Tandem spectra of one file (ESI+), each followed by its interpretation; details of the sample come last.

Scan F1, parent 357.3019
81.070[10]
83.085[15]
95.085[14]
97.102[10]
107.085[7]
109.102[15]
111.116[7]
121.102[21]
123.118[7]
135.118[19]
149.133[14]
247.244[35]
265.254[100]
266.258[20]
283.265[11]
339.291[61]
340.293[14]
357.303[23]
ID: MG 18:1, C21H40O4, [M+H]+ (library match). Compound class: monoacylglycerol. Observed at 9.7 min.
Peaks: 357.303 precursor; 339.291 C21H39O3+ (H2O lost); 283.265 C18H35O2+ (C3H6O2 lost); 265.254 C18H33O+ (C3H8O3 lost); 247.244 C18H31+ (C3H10O4 lost); 149.133 C11H17+; 135.118 C10H15+; 123.118 C9H15+; 121.102 C9H13+; 111.116 C8H15+; 109.102 C8H13+; 107.085 C8H11+; 97.102 C7H13+; 95.085 C7H11+; 83.085 C6H11+; 81.070 C6H9+

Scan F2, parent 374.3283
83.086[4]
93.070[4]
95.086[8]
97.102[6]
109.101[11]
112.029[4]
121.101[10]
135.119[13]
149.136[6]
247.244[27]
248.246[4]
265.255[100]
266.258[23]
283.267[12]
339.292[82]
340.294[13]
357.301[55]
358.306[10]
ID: Lipid MG 18:1 (C21H40O4, [M+NH4]+); chains and positions are not fixed. Estimated probability 0.92. Observed at 9.7 min.
Peaks: 357.301 C21H41O4+ (NH3 lost); 339.292 C21H39O3+ (H2O + NH3 lost); 283.267 C18H35O2+ (C3H9NO2 lost); 265.255 C18H33O+ (C3H11NO3 lost); 247.244 C18H31+ (C3H13NO4 lost); 135.119 C10H15+; 121.101 C9H13+; 109.101 C8H13+; 97.102 C7H13+; 95.086 C7H11+; 93.070 C7H9+

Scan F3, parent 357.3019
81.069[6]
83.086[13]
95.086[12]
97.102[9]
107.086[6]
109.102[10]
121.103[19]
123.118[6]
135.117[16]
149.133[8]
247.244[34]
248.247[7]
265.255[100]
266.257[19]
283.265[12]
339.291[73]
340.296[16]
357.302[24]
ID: Lipid MG 18:1 (C21H40O4, [M+H]+), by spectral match. Double-bond position and branching are not determined. Possibly an in-source product of F2. Observed at 9.7 min.
Peaks: 357.302 precursor; 339.291 C21H39O3+ (H2O lost); 283.265 C18H35O2+ (C3H6O2 lost); 265.255 C18H33O+ (C3H8O3 lost); 247.244 C18H31+ (C3H10O4 lost); 149.133 C11H17+; 135.117 C10H15+; 123.118 C9H15+; 121.103 C9H13+; 109.102 C8H13+; 107.086 C8H11+; 97.102 C7H13+; 95.086 C7H11+; 83.086 C6H11+; 81.069 C6H9+

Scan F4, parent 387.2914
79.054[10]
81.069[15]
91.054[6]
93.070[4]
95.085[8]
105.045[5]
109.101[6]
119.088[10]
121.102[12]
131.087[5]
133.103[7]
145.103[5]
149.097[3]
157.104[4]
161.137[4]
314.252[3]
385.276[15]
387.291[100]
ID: Ion formula C25H39O3+; adduct and structure open. Estimated probability 1.00. Observed at 9.2 min.
Peaks: 387.291 precursor; 149.097 C10H13O+; 145.103 C11H13+; 133.103 C10H13+; 131.087 C10H11+; 121.102 C9H13+; 119.088 C9H11+; 109.101 C8H13+; 95.085 C7H11+; 93.070 C7H9+; 91.054 C7H7+; 81.069 C6H9+; 79.054 C6H7+

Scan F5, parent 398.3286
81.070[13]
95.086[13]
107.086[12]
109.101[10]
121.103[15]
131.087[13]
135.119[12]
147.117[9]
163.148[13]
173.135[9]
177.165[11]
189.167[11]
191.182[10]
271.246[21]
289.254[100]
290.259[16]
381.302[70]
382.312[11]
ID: Ion formula C23H44NO4+; adduct and structure open. Likely class: Glycerolipids. Estimated probability 1.00. Observed at 9.5 min.
Peaks: 381.302 C23H41O4+ (NH3 lost); 289.254 C20H33O+ (C3H11NO3 lost); 271.246 C20H31+ (C3H13NO4 lost); 191.182 C14H23+; 189.167 C14H21+; 177.165 C13H21+; 173.135 C13H17+; 163.148 C12H19+; 147.117 C11H15+; 135.119 C10H15+; 131.087 C10H11+; 121.103 C9H13+; 109.101 C8H13+; 107.086 C8H11+; 95.086 C7H11+; 81.070 C6H9+

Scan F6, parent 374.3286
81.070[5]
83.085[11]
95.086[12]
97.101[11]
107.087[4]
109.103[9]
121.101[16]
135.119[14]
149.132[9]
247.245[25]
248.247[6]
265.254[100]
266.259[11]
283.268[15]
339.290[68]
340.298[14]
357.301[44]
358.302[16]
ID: Lipid MG 18:1 (C21H40O4, [M+NH4]+); chains and positions are not fixed. Estimated probability 0.92. Observed at 9.7 min.
Peaks: 357.301 C21H41O4+ (NH3 lost); 339.290 C21H39O3+ (H2O + NH3 lost); 283.268 C18H35O2+ (C3H9NO2 lost); 265.254 C18H33O+ (C3H11NO3 lost); 247.245 C18H31+ (C3H13NO4 lost); 149.132 C11H17+; 135.119 C10H15+; 121.101 C9H13+; 109.103 C8H13+; 107.087 C8H11+; 97.101 C7H13+; 95.086 C7H11+; 83.085 C6H11+; 81.070 C6H9+

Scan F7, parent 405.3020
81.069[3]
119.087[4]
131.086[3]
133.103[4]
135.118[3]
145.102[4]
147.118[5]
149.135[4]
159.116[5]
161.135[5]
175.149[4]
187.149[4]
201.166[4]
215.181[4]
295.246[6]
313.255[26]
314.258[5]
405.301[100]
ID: Ion formula C25H41O4+; adduct and structure open. Likely class: Glycerolipids. Estimated probability 1.00. Observed at 9.3 min.
Peaks: 405.301 precursor; 313.255 C22H33O+ (C3H8O3 lost); 295.246 C22H31+ (C3H10O4 lost); 215.181 C16H23+ (C9H18O4 lost); 201.166 C15H21+; 187.149 C14H19+; 175.149 C13H19+; 161.135 C12H17+; 159.116 C12H15+; 149.135 C11H17+; 147.118 C11H15+; 145.102 C11H13+; 135.118 C10H15+; 133.103 C10H13+; 131.086 C10H11+; 119.087 C9H11+; 81.069 C6H9+

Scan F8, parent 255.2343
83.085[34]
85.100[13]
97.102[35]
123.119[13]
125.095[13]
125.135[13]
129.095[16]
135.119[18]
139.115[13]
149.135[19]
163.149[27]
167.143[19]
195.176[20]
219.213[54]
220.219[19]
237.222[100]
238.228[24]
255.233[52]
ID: Ion formula C16H31O2+; adduct and structure open. Estimated probability 0.99. Observed at 9.5 min.
Peaks: 255.233 precursor; 237.222 C16H29O+ (H2O lost); 219.213 C16H27+ (2 H2O lost); 195.176 C13H23O+ (C3H8O lost); 167.143 C11H19O+ (C5H12O lost); 135.119 C10H15+ (C6H16O2 lost); 125.135 C9H17+ (C7H14O2 lost); 125.095 C8H13O+ (C8H18O lost); 123.119 C9H15+ (C7H16O2 lost); 97.102 C7H13+ (C9H18O2 lost); 85.100 C6H13+ (C10H18O2 lost); 83.085 C6H11+ (C10H20O2 lost)

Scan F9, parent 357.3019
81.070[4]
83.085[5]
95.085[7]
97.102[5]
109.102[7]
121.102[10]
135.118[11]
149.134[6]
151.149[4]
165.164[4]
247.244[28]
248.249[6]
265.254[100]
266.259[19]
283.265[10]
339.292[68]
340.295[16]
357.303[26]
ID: Lipid MG 18:1 (C21H40O4, [M+H]+), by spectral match. Compound class: monoacylglycerol. Possibly an in-source product of F6. Observed at 9.7 min.
Peaks: 357.303 precursor; 339.292 C21H39O3+ (H2O lost); 283.265 C18H35O2+ (C3H6O2 lost); 265.254 C18H33O+ (C3H8O3 lost); 247.244 C18H31+ (C3H10O4 lost); 165.164 C12H21+ (C9H20O4 lost); 151.149 C11H19+; 149.134 C11H17+; 135.118 C10H15+; 121.102 C9H13+; 109.102 C8H13+; 97.102 C7H13+; 95.085 C7H11+; 83.085 C6H11+; 81.070 C6H9+

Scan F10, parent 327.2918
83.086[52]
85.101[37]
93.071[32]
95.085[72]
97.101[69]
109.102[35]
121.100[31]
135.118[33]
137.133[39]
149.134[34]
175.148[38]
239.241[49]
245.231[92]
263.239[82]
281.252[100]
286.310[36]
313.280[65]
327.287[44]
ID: Ion formula C20H39O3+; adduct and structure open. Likely class: Fatty Acyls. Estimated probability 0.94. Observed at 9.6 min.
Peaks: 281.252 C18H33O2+ (C2H6O lost); 263.239 C18H31O+ (C2H8O2 lost); 239.241 C16H31O+ (C4H8O2 lost); 175.148 C13H19+ (C7H20O3 lost); 149.134 C11H17+ (C9H22O3 lost); 137.133 C10H17+ (C10H22O3 lost); 135.118 C10H15+ (C10H24O3 lost); 121.100 C9H13+; 109.102 C8H13+; 97.101 C7H13+; 95.085 C7H11+; 93.071 C7H9+; 85.101 C6H13+; 83.086 C6H11+

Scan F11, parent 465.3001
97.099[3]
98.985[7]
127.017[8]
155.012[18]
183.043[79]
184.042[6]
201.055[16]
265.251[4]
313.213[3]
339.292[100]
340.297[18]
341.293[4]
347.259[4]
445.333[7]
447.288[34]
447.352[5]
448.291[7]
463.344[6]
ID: Ion C23H46O7P+, likely [M+H]+ of C23H45O7P; structure open. Likely class: Glycerophospholipids. Estimated probability 0.97. Observed at 9.3 min.
Peaks: 447.288 C23H44O6P+ (H2O lost); 339.292 C21H39O3+ (C2H7O4P lost); 127.017 C2H8O4P+; 98.985 H4O4P+
Chance of each structure for C23H45O7P [M+H]+: 0.50 CCCCCCCCC=CCCCCCCCC(=O)OCC(O)COP(=O)(O)OCC; 0.18 CCCCCCCCC=CCCCCCCCC(=O)OCC(O)COP(=O)(OC)OC; 0.32 other

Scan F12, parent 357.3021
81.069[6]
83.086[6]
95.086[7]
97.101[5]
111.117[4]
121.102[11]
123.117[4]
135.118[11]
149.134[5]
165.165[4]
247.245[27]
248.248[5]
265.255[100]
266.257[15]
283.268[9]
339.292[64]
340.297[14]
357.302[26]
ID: [M+H]+ of MG 18:1, C21H40O4; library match, given at the level the spectrum supports. Compound class: monoacylglycerol. Co-elutes with F6, which gives this ion as a fragment: possibly formed in the source. Observed at 9.7 min.
Peaks: 357.302 precursor; 339.292 C21H39O3+ (H2O lost); 265.255 C18H33O+ (C3H8O3 lost); 247.245 C18H31+ (C3H10O4 lost); 165.165 C12H21+ (C9H20O4 lost); 149.134 C11H17+; 135.118 C10H15+; 123.117 C9H15+; 121.102 C9H13+; 111.117 C8H15+; 97.101 C7H13+; 95.086 C7H11+; 83.086 C6H11+; 81.069 C6H9+

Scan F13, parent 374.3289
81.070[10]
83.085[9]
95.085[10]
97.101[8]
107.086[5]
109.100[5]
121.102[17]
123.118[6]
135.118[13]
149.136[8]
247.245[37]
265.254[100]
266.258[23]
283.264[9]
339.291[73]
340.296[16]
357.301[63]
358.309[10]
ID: Lipid MG 18:1 (C21H40O4, [M+NH4]+); chains and positions are not fixed. Estimated probability 0.93. Observed at 9.7 min.
Peaks: 357.301 C21H41O4+ (NH3 lost); 339.291 C21H39O3+ (H2O + NH3 lost); 283.264 C18H35O2+ (C3H9NO2 lost); 265.254 C18H33O+ (C3H11NO3 lost); 247.245 C18H31+ (C3H13NO4 lost); 135.118 C10H15+; 123.118 C9H15+; 121.102 C9H13+; 107.086 C8H11+; 97.101 C7H13+; 95.085 C7H11+; 83.085 C6H11+; 81.070 C6H9+

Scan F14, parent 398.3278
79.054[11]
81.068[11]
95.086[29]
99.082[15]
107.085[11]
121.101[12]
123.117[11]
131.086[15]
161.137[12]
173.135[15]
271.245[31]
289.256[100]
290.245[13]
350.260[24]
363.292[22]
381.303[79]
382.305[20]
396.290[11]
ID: Ion formula C23H44NO4+; adduct and structure open. Likely class: Glycerolipids. Estimated probability 1.00. Observed at 9.6 min.
Peaks: 381.303 C23H41O4+ (NH3 lost); 363.292 C23H39O3+ (H2O + NH3 lost); 289.256 C20H33O+ (C3H11NO3 lost); 271.245 C20H31+ (C3H13NO4 lost); 173.135 C13H17+; 131.086 C10H11+; 123.117 C9H15+; 121.101 C9H13+; 107.085 C8H11+; 99.082 C6H11O+; 95.086 C7H11+; 81.068 C6H9+; 79.054 C6H7+

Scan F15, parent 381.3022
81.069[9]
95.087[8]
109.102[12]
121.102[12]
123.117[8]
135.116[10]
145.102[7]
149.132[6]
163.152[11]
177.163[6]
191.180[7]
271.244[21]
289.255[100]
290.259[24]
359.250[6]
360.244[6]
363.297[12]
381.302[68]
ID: Ion formula C23H41O4+; adduct and structure open. Estimated probability 0.99. Observed at 9.6 min.
Peaks: 381.302 precursor; 289.255 C20H33O+ (C3H8O3 lost); 271.244 C20H31+ (C3H10O4 lost); 191.180 C14H23+ (C9H18O4 lost); 177.163 C13H21+; 149.132 C11H17+; 145.102 C11H13+; 135.116 C10H15+; 123.117 C9H15+; 121.102 C9H13+; 109.102 C8H13+; 95.087 C7H11+; 81.069 C6H9+

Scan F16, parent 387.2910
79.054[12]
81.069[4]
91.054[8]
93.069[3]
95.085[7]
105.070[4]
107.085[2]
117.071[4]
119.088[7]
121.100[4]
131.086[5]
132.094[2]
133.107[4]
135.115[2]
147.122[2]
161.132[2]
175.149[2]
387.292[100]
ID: Ion formula C25H39O3+; adduct and structure open. Estimated probability 1.00. Observed at 9.3 min.
Peaks: 387.292 precursor; 175.149 C13H19+; 161.132 C12H17+; 131.086 C10H11+; 121.100 C9H13+; 119.088 C9H11+; 117.071 C9H9+; 107.085 C8H11+; 105.070 C8H9+; 95.085 C7H11+; 93.069 C7H9+; 91.054 C7H7+; 81.069 C6H9+; 79.054 C6H7+

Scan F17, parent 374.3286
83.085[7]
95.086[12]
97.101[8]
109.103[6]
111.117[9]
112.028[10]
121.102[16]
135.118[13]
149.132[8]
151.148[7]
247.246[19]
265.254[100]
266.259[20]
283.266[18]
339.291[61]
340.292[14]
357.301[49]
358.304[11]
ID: Lipid MG 18:1 (C21H40O4, [M+NH4]+); chains and positions are not fixed. Estimated probability 0.92. Observed at 9.7 min.
Peaks: 357.301 C21H41O4+ (NH3 lost); 339.291 C21H39O3+ (H2O + NH3 lost); 283.266 C18H35O2+ (C3H9NO2 lost); 265.254 C18H33O+ (C3H11NO3 lost); 247.246 C18H31+ (C3H13NO4 lost); 151.148 C11H19+; 149.132 C11H17+; 135.118 C10H15+; 121.102 C9H13+; 111.117 C8H15+; 109.103 C8H13+; 97.101 C7H13+; 95.086 C7H11+; 83.085 C6H11+

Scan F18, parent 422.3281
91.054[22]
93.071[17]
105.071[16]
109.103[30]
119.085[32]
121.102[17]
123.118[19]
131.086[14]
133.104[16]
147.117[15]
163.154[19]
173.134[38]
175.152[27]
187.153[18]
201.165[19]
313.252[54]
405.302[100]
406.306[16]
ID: Ion formula C25H44NO4+; adduct and structure open. Likely class: Glycerolipids. Estimated probability 1.00. Observed at 9.3 min.
Peaks: 405.302 C25H41O4+ (NH3 lost); 313.252 C22H33O+ (C3H11NO3 lost); 201.165 C15H21+; 173.134 C13H17+; 147.117 C11H15+; 131.086 C10H11+; 123.118 C9H15+; 121.102 C9H13+; 119.085 C9H11+; 109.103 C8H13+; 105.071 C8H9+; 93.071 C7H9+; 91.054 C7H7+

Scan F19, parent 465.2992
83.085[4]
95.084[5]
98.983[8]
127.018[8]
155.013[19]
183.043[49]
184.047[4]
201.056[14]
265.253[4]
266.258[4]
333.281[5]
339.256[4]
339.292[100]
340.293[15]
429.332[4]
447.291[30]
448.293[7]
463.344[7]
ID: Ion C23H46O7P+, likely [M+H]+ of C23H45O7P; structure open. Likely class: Glycerophospholipids. Estimated probability 0.96. Observed at 9.2 min.
Peaks: 447.291 C23H44O6P+ (H2O lost); 339.292 C21H39O3+ (C2H7O4P lost); 333.281 C22H37O2+ (CH9O5P lost); 183.043 C5H12O5P+; 98.983 H4O4P+
Chance of each structure for C23H45O7P [M+H]+: 0.50 CCCCCCCCC=CCCCCCCCC(=O)OCC(O)COP(=O)(O)OCC; 0.18 CCCCCCCCC=CCCCCCCCC(=O)OCC(O)COP(=O)(OC)OC; 0.32 other

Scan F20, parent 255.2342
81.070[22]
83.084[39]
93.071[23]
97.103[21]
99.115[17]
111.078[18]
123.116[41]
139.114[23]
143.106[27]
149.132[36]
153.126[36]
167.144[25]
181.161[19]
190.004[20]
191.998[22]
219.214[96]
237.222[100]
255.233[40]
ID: Ion formula C16H31O2+; adduct and structure open. Estimated probability 0.96. Observed at 9.5 min.
Peaks: 255.233 precursor; 237.222 C16H29O+ (H2O lost); 219.214 C16H27+ (2 H2O lost); 181.161 C12H21O+ (C4H10O lost); 167.144 C11H19O+ (C5H12O lost); 153.126 C10H17O+ (C6H14O lost); 143.106 C8H15O2+ (C8H16 lost); 139.114 C9H15O+ (C7H16O lost); 99.115 C7H15+ (C9H16O2 lost); 97.103 C7H13+ (C9H18O2 lost); 93.071 C7H9+ (C9H22O2 lost); 81.070 C6H9+ (C10H22O2 lost)

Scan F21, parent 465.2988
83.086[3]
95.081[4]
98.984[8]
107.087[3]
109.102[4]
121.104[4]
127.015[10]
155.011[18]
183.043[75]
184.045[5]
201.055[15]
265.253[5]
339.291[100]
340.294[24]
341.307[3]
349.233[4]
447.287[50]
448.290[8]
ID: Ion C23H46O7P+, likely [M+H]+ of C23H45O7P; structure open. Estimated probability 0.94. Observed at 9.2 min.
Peaks: 447.287 C23H44O6P+ (H2O lost); 339.291 C21H39O3+ (C2H7O4P lost); 265.253 C18H33O+; 155.011 C3H8O5P+; 127.015 C2H8O4P+; 109.102 C8H13+; 98.984 H4O4P+
Chance of each structure for C23H45O7P [M+H]+: 0.48 CCCCCCCCC=CCCCCCCCC(=O)OCC(O)COP(=O)(O)OCC; 0.19 CCCCCCCCC=CCCCCCCCC(=O)OCC(O)COP(=O)(OC)OC; 0.33 other

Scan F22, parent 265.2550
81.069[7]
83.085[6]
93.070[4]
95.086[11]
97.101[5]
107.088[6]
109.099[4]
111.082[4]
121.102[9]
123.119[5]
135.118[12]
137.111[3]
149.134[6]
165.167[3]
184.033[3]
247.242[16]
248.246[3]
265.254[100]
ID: Ion formula C18H33O+; adduct and structure open. Likely class: Fatty Acyls. Possibly formed in the source. Estimated probability 1.00. Observed at 9.7 min.
Peaks: 265.254 precursor; 247.242 C18H31+ (H2O lost); 149.134 C11H17+ (C7H16O lost); 135.118 C10H15+ (C8H18O lost); 123.119 C9H15+ (C9H18O lost); 121.102 C9H13+ (C9H20O lost); 111.082 C7H11O+ (C11H22 lost); 107.088 C8H11+ (C10H22O lost); 97.101 C7H13+ (C11H20O lost); 95.086 C7H11+ (C11H22O lost); 93.070 C7H9+ (C11H24O lost); 83.085 C6H11+ (C12H22O lost); 81.069 C6H9+ (C12H24O lost)

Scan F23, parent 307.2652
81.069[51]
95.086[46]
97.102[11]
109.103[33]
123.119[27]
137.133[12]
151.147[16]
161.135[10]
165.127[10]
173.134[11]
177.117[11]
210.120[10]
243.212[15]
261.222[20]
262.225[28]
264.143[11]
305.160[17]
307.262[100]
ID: Ion formula C20H35O2+; adduct and structure open. Likely class: Fatty Acyls. Estimated probability 0.99. Observed at 9.4 min.
Peaks: 307.262 precursor; 261.222 C18H29O+ (C2H6O lost); 243.212 C18H27+ (C2H8O2 lost); 165.127 C11H17O+ (C9H18O lost); 151.147 C11H19+ (C9H16O2 lost); 137.133 C10H17+ (C10H18O2 lost); 123.119 C9H15+ (C11H20O2 lost); 109.103 C8H13+ (C12H22O2 lost); 97.102 C7H13+; 95.086 C7H11+; 81.069 C6H9+

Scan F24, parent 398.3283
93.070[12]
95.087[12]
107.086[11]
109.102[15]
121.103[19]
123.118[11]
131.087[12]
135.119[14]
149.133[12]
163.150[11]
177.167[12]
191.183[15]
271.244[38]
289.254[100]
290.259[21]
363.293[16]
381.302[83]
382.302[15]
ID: Ion formula C23H44NO4+; adduct and structure open. Likely class: Glycerolipids. Estimated probability 1.00. Observed at 9.5 min.
Peaks: 382.302 C22H40NO4+ (CH4 lost); 381.302 C23H41O4+ (NH3 lost); 363.293 C23H39O3+ (H2O + NH3 lost); 289.254 C20H33O+ (C3H11NO3 lost); 271.244 C20H31+ (C3H13NO4 lost); 177.167 C13H21+; 163.150 C12H19+; 149.133 C11H17+; 135.119 C10H15+; 131.087 C10H11+; 123.118 C9H15+; 121.103 C9H13+; 109.102 C8H13+; 107.086 C8H11+; 95.087 C7H11+; 93.070 C7H9+

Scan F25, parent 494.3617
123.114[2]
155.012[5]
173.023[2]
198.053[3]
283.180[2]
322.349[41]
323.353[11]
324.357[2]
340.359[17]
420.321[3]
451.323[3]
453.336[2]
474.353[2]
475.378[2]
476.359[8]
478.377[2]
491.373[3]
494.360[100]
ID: C25H52NO6P, [M+H]+: LPE O-20:1 or an isomer (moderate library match). Observed at 9.7 min.
Peaks: 494.360 precursor; 340.359 C22H46NO+ (C3H7O5P lost); 322.349 C22H44N+ (C3H9O6P lost); 198.053 C5H13NO5P+

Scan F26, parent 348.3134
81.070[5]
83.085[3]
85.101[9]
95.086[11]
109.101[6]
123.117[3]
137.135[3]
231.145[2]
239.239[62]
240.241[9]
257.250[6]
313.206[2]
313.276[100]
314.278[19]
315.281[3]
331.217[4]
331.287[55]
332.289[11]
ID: Level 3: C19H38O4 | [M+NH4]+ | MG 16:0 or isomer. Branching and the place of the chain on the backbone are not determined. Observed at 9.6 min.
Peaks: 331.287 C19H39O4+ (NH3 lost); 313.276 C19H37O3+ (H2O + NH3 lost); 257.250 C16H33O2+ (C3H9NO2 lost); 239.239 C16H31O+ (C3H11NO3 lost); 137.135 C10H17+; 123.117 C9H15+; 109.101 C8H13+; 95.086 C7H11+; 85.101 C6H13+; 83.085 C6H11+; 81.070 C6H9+

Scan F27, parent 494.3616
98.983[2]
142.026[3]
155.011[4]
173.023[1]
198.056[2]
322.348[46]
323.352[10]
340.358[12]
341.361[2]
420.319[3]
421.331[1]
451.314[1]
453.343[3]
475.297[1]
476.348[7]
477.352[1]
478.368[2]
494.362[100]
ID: C25H52NO6P, [M+H]+: LPE O-20:1 or an isomer (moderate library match). Belongs to ether lysophosphatidylethanolamine. Observed at 9.6 min.
Peaks: 494.362 precursor; 476.348 C25H51NO5P+ (H2O lost); 340.358 C22H46NO+ (C3H7O5P lost); 322.348 C22H44N+ (C3H9O6P lost); 155.011 C3H8O5P+

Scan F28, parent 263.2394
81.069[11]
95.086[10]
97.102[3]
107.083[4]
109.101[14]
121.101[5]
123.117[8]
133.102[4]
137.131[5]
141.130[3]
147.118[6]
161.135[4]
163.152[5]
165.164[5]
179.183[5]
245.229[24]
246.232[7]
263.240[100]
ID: Ion formula C18H31O+; adduct and structure open. Likely class: Fatty Acyls. Possibly formed in the source. Estimated probability 1.00. Observed at 9.2 min.
Peaks: 263.240 precursor; 245.229 C18H29+ (H2O lost); 165.164 C12H21+ (C6H10O lost); 161.135 C12H17+ (C6H14O lost); 147.118 C11H15+ (C7H16O lost); 133.102 C10H13+ (C8H18O lost); 123.117 C9H15+ (C9H16O lost); 121.101 C9H13+ (C9H18O lost); 109.101 C8H13+ (C10H18O lost); 97.102 C7H13+ (C11H18O lost); 95.086 C7H11+ (C11H20O lost); 81.069 C6H9+ (C12H22O lost)

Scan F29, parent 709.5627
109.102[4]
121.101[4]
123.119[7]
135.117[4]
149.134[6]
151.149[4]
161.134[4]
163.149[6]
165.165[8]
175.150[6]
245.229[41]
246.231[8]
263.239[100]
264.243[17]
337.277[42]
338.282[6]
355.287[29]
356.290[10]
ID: Ion formula C42H77O8+; adduct and structure open. Estimated probability 1.00. Observed at 9.2 min.
Peaks: 355.287 C21H39O4+; 337.277 C21H37O3+; 263.239 C18H31O+; 245.229 C18H29+; 175.150 C13H19+; 165.165 C12H21+; 163.149 C12H19+; 161.134 C12H17+; 151.149 C11H19+; 149.134 C11H17+; 123.119 C9H15+; 121.101 C9H13+; 109.102 C8H13+

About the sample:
Source: Mus musculus
Acquired on: maXis
Preparation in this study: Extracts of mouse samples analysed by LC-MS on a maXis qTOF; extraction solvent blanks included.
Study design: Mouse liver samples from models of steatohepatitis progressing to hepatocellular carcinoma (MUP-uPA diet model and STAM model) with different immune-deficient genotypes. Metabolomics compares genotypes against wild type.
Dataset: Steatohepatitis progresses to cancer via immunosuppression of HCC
